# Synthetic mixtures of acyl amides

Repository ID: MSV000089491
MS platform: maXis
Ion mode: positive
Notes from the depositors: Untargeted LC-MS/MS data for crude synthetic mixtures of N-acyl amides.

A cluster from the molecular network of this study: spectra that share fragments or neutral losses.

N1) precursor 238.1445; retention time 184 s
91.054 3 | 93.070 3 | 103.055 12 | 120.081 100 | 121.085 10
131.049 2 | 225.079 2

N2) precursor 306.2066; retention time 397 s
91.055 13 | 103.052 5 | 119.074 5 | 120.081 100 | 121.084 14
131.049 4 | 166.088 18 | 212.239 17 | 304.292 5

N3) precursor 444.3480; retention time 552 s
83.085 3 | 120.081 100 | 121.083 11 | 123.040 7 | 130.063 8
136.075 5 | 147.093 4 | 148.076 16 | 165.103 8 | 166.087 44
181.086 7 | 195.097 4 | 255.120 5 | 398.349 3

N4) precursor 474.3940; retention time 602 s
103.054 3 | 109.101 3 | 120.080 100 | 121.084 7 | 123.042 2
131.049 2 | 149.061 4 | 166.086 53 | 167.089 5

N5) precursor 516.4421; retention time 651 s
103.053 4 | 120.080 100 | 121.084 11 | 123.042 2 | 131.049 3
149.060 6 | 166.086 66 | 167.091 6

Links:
N5 - N4: 42.048 (+C3H6)
N5 - N3: 72.094 (+C5H12)
N5 - N1: 278.298 (+C20H38)
N2 - N1: 68.062 (+C5H8)

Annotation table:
N5: C33H57NO3, [M+H]+, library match (level 2). SMILES CCCCCCCCCCCCCCCCCCCCCCCC(=O)NC(Cc1ccccc1)C(=O)O Chain isomers are possible.
N4: Main product ions: 166.086 C9H12NO2+, 120.080 C8H10N+. Ion formula C30H52NO3+; adduct and structure open. Likely class: Carboxylic acids and derivatives. Estimated probability 1.00.
N3: Peaks explained: 181.086 C10H13O3+, 166.087 C9H12NO2+, 148.076 C9H10NO+, 120.081 C8H10N+. Ion formula C28H46NO3+; adduct and structure open. Likely class: Carboxylic acids and derivatives. Estimated probability 1.00.
N1: Assigned ions: 120.081 C8H10N+, 103.055 C8H7+. Likely formula C13H19NO3 ([M+H]+, ion C13H20NO3+). Likely class: Carboxylic acids and derivatives. Estimated probability 0.98.
N2: Peaks explained: 166.088 C9H12NO2+, 120.081 C8H10N+, 91.055 C7H7+. Ion formula C18H28NO3+; adduct and structure open. Likely class: Carboxylic acids and derivatives. Estimated probability 1.00.
